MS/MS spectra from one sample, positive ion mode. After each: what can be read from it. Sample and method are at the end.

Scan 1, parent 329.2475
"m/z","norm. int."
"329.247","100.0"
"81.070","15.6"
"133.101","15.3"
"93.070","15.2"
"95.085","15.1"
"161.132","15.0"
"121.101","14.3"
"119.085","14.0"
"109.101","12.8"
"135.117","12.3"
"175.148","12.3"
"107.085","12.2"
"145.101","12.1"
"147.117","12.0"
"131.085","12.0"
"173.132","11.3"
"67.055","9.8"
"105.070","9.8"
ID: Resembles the [M+H-H2O]+ spectrum of FA 20:4;O (m/z 303.2319); the precursor differs by +C2H2. That gives C22H33O2+. Most simply C2H2 more (two carbons and a double bond), position undetermined. Treat the relationship as a lead only. Eluted at 7.8 min.

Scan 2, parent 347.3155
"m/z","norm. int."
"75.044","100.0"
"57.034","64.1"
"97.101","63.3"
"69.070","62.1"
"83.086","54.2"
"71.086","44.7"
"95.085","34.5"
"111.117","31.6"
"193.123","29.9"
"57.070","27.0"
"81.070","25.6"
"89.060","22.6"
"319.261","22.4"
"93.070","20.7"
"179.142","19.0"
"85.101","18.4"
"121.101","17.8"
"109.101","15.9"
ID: Ion C20H43O4+, likely [M+H]+ of C20H42O4; structure open. Eluted at 7.7 min.
Candidates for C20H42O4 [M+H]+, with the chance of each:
0.05 3-(2-hydroxyheptadecoxy)propane-1,2-diol, CCCCCCCCCCCCCCCC(O)COCC(O)CO
0.05 1-O-(2R-methoxy-hexadecyl)-glycerol, CCCCCCCCCCCCCCC(COCC(O)CO)OC
0.90 something else

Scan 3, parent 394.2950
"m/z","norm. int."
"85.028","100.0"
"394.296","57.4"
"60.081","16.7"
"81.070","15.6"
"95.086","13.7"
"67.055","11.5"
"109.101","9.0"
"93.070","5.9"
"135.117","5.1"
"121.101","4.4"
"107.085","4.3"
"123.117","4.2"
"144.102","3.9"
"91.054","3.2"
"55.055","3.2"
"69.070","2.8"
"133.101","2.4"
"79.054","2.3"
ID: Level 3: CAR 16:3 | C23H39NO4 | [M+H]+. Eluted at 5.7 min.

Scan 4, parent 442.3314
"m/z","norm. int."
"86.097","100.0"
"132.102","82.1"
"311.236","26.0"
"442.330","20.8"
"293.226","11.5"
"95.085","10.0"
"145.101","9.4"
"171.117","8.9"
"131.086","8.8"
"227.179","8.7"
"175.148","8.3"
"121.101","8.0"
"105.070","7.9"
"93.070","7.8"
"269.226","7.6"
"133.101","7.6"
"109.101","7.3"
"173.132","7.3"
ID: Ion C28H44NO3+, likely [M+H]+ of C28H43NO3; structure open. Class: Carboxylic acids and derivatives. Eluted at 7.8 min.

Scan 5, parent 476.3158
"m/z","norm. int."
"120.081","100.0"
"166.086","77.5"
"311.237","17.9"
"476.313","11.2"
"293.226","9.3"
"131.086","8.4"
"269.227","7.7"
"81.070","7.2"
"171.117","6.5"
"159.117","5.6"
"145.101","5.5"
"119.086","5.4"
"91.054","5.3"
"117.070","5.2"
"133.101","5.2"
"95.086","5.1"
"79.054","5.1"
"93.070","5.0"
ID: Lipid FA 22:6 amide of phenylalanine (C31H41NO3, [M+H]+), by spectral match. Double-bond position and branching are not determined. (N-acyl amide). Eluted at 7.8 min.

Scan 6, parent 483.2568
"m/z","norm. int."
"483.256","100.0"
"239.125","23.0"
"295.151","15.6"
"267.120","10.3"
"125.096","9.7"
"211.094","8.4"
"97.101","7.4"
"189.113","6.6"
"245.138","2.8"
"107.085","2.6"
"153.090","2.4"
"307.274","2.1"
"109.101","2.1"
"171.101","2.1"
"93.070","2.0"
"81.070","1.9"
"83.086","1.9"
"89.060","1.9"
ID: Ion C23H40NaO9+, likely [M+Na]+ of C23H40O9; structure open. Class: Glycerolipids. Eluted at 5.5 min.
Candidates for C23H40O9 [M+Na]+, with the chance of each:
0.07 CCOC(=O)CCCCCCCC(=O)OCC(CO)OC(=O)CCCCCCCC(=O)O (in silico)
0.03 CCOC(=O)CCCCCCCC(=O)OCC(O)COC(=O)CCCCCCCC(=O)O (in silico)
0.90 something else

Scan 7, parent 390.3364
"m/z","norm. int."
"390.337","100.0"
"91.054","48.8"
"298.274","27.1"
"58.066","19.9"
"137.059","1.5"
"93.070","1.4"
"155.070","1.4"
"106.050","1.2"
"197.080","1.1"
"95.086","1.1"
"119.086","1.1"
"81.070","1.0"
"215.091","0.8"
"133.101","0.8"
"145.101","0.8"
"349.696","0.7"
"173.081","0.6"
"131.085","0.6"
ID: Ion C25H44NO2+, likely [M]+ of C25H44NO2; structure open. Class: Benzene and substituted derivatives. Eluted at 5.7 min.
Candidates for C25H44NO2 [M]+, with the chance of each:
0.20 C[N+](C)(CCCCCCCCCCCCCCCC(=O)O)Cc1ccccc1 (in silico)
0.03 COC(=O)CCCCCCCCCCCCCC[N+](C)(C)Cc1ccccc1 (in silico)
0.77 something else

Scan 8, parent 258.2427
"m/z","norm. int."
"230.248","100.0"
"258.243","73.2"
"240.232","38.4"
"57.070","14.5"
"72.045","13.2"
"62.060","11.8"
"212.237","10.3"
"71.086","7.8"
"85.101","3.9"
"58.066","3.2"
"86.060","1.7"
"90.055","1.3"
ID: Ion C15H32NO2+, likely [M+H]+ of C15H31NO2; structure open. Class: Carboxylic acids and derivatives. Eluted at 6.4 min.
Candidates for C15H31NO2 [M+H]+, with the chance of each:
0.20 CCCCCCCCCCCCN(C=O)CCO (in silico)
0.80 something else

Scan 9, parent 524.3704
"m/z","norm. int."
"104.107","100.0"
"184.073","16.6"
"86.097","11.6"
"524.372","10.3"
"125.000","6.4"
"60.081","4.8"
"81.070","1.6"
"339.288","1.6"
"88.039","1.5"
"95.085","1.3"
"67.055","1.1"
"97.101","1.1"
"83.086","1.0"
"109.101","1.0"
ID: Composition C26H55NO7P+; not identified further. Class: Glycerophospholipids. Eluted at 6.2 min.

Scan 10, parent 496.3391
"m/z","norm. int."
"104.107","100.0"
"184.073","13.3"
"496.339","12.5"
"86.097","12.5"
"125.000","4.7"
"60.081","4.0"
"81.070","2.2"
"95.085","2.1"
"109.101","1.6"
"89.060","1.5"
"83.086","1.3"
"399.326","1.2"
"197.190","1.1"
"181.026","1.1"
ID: Level 3: C24H51NO7P | [M]+ | LPC 16:0 or isomer. (lysophosphatidylcholine). Eluted at 5.6 min.

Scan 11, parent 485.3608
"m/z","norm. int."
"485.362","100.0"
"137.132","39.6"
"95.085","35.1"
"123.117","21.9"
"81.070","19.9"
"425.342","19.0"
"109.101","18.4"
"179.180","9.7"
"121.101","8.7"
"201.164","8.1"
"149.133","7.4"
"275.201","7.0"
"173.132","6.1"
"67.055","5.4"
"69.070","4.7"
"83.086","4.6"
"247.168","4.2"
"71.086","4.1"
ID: Composition C31H49O4+; not identified further. Class: Prenol lipids. Eluted at 8.3 min.

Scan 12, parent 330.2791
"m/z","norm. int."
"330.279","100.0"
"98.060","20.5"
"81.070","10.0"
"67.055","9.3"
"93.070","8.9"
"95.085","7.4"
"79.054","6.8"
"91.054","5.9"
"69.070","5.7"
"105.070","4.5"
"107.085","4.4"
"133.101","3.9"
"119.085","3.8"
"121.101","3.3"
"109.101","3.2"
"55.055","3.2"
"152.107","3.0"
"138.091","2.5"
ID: Composition C22H36NO+; not identified further. Eluted at 5.8 min.

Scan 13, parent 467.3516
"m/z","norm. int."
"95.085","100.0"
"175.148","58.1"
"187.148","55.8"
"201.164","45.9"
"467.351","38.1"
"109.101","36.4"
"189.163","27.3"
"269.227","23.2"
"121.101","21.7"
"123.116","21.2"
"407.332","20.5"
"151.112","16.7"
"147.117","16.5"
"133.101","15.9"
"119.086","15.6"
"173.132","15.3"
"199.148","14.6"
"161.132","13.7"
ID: Level 3: related to the [M+H]+ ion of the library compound, CC(=CCCC(C)C1CCC2(C)C3=CCC4C(C)(C)C(=O)CCC4(C)C3CCC12C)C(=O)O, with +C (+12.0000 Da). Likely C31H46O3, observed as [M+H]+. Treat the relationship as a lead only. Eluted at 8.6 min.

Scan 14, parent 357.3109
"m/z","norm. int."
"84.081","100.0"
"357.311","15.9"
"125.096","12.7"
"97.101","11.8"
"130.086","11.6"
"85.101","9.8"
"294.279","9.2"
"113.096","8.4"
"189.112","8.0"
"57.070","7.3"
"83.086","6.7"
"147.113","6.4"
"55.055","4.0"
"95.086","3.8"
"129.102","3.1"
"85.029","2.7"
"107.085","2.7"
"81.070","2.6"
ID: Ion C20H41N2O3+, likely [M+H]+ of C20H40N2O3; structure open. Class: Carboxylic acids and derivatives. Eluted at 5.6 min.
Candidates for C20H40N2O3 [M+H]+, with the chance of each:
0.21 N6-myristoyl lysine, CCCCCCCCCCCCCC(=O)NCCCCC(N)C(=O)O
0.05 Lys-C14:0, CCCCCCCCCCCCCC(=O)NC(CCCCN)C(=O)O
0.74 something else

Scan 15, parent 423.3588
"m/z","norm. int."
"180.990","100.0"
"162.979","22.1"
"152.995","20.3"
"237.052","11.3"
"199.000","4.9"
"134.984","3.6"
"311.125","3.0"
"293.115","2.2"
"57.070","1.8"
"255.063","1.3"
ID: Not annotated. Eluted at 7.3 min.

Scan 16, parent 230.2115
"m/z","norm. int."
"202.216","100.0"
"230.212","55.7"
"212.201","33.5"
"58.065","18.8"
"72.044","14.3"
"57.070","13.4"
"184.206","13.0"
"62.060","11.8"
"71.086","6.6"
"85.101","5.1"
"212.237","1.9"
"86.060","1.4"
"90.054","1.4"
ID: Ion C13H28NO2+, likely [M+H]+ of C13H27NO2; structure open. Eluted at 5.5 min.

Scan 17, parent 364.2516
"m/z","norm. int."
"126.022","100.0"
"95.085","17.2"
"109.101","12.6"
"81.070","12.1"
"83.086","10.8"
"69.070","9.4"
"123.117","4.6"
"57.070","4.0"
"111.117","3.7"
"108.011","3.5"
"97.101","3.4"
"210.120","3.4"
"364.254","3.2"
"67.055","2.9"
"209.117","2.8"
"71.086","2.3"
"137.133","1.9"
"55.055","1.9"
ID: Neutral formula C18H37NO4S ([M+H]+); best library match Tau-C16:0, SMILES CCCCCCCCCCCCCCCC(=O)NCCS(=O)(=O)O. Chain, branch and double-bond positions are not determined. Belongs to Lipids and lipid-like molecules / Fatty Acyls. Eluted at 6.0 min.

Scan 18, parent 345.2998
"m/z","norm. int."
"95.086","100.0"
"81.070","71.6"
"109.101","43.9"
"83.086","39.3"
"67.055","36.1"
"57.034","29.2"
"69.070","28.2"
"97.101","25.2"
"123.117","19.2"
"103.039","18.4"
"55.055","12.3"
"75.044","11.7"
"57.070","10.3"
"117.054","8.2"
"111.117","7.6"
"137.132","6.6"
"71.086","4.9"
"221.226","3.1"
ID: Ion C20H41O4+, likely [M+H]+ of C20H40O4; structure open. Class: Glycerolipids. Eluted at 6.4 min.
Candidates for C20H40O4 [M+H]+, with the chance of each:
0.24 3-[(Z)-2-methoxyhexadec-4-enoxy]propane-1,2-diol, CCCCCCCCCCCC=CCC(COCC(O)CO)OC
0.76 something else

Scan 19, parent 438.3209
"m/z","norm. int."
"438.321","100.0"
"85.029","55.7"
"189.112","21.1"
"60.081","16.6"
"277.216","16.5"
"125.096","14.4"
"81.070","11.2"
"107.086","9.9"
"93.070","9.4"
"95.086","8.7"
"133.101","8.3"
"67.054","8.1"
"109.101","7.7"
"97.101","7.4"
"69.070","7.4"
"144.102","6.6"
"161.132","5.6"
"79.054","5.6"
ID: [M+H]+ of CAR 18:3;O, C25H43NO5 (rule-based lipid annotation). Eluted at 5.7 min.

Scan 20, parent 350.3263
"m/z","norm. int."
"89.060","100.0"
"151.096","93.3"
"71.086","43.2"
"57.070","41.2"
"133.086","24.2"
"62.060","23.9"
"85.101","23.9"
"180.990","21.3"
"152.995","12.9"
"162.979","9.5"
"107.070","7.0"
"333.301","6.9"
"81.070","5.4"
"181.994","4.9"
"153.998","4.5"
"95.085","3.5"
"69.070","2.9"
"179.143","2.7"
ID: Composition C19H44NO4+; not identified further. Class: Organooxygen compounds. Eluted at 7.3 min.

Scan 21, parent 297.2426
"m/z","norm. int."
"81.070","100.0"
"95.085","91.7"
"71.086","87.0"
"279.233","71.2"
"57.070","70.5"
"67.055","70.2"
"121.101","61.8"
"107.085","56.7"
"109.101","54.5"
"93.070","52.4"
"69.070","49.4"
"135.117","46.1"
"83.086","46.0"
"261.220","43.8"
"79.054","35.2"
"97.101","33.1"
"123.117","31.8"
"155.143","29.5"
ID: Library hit: 8-hydroxy-8-(3-octyloxiran-2-yl)octanoic acid; C18H34O4; [M+H-H2O]+; CCCCCCCCC1OC1C(O)CCCCCCC(=O)O. Belongs to Organic acids and derivatives / Hydroxy acids and derivatives. Eluted at 6.0 min.

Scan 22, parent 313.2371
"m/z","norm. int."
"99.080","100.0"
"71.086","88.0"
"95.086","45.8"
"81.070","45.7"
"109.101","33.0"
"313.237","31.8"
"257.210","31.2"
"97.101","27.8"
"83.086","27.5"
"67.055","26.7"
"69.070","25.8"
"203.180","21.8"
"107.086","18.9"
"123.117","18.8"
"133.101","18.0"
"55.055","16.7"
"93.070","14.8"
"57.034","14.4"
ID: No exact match. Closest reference: MG 16:1 ([M+H-H2O]+ 311.2581), shifted by +1.9793 (+O -CH2). That gives C18H33O4+. The scaffold is a hypothesis. Eluted at 5.6 min.

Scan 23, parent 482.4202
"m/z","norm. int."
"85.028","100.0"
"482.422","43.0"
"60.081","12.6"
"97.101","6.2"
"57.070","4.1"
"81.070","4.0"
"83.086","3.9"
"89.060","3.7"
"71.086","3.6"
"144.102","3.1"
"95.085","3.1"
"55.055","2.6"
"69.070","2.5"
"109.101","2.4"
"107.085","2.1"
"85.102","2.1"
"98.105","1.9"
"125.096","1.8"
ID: Composition C29H56NO4+; not identified further. Class: Fatty Acyls. Eluted at 8.6 min.

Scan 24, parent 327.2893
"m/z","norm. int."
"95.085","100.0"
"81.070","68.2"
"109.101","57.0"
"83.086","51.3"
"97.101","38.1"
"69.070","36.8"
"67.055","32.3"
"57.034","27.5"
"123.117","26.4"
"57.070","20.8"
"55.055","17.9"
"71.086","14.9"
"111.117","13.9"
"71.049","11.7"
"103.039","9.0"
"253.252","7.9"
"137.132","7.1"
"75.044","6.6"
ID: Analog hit: MG 18:1 | [M+H-H2O]+ | delta -12.0000 | -C. That gives C20H39O3+. The scaffold is a hypothesis. Eluted at 7.8 min.

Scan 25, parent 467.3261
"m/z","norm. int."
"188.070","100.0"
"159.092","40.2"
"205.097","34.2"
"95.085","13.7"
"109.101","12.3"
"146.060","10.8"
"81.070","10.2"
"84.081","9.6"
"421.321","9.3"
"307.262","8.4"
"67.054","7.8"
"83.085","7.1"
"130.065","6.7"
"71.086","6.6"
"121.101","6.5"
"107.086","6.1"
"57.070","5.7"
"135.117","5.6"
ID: Ion C29H43N2O3+, likely [M+H]+ of C29H42N2O3; structure open. Class: Carboxylic acids and derivatives. Eluted at 7.7 min.

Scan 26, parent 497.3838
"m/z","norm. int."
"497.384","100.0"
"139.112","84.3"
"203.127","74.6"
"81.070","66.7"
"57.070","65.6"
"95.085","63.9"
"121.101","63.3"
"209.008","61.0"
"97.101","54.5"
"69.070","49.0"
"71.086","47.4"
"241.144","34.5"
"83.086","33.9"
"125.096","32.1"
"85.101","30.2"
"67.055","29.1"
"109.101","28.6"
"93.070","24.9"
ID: Best formula C29H52O6 as [M+H]+; not identified further. Eluted at 8.7 min.

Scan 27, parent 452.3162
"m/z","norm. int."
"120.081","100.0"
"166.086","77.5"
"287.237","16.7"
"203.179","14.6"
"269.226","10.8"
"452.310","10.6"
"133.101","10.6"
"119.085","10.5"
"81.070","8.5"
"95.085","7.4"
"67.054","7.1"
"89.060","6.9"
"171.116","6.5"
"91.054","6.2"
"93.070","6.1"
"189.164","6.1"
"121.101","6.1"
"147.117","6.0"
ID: Ion C29H42NO3+, likely [M+H]+ of C29H41NO3; structure open. Class: Carboxylic acids and derivatives. Eluted at 7.9 min.

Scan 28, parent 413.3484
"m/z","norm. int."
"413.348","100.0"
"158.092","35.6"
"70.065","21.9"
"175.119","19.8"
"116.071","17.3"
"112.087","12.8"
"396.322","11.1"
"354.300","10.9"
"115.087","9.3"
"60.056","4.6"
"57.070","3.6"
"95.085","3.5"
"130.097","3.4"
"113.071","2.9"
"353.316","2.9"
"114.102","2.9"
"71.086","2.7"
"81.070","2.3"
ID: [M+H]+, C22H44N4O3, CCCCCCCCCCCCCCCC(=O)NC(CCCNC(=N)N)C(=O)O, C16:0 N-Acyl Arginine [level 2] Chain, branch and double-bond positions are not determined. Eluted at 6.2 min.

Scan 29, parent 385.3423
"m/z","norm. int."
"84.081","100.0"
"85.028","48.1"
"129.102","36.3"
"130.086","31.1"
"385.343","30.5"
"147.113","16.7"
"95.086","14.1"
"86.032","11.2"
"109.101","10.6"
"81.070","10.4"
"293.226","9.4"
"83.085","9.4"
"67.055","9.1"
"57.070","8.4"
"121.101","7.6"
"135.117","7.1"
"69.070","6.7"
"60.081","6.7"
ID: Level 3: related to the [M+H]+ ion of Lys-C13:0, CCCCCCCCCCCCC(=O)NC(CCCCN)C(=O)O, with +C3H6 (+42.0470 Da). Ion C22H45N2O3+, neutral C22H44N2O3. The formula is firmer than the structure. Eluted at 6.1 min.

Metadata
Source given for the study: environmental samples
Mass spectrometer: Q Exactive
Preparation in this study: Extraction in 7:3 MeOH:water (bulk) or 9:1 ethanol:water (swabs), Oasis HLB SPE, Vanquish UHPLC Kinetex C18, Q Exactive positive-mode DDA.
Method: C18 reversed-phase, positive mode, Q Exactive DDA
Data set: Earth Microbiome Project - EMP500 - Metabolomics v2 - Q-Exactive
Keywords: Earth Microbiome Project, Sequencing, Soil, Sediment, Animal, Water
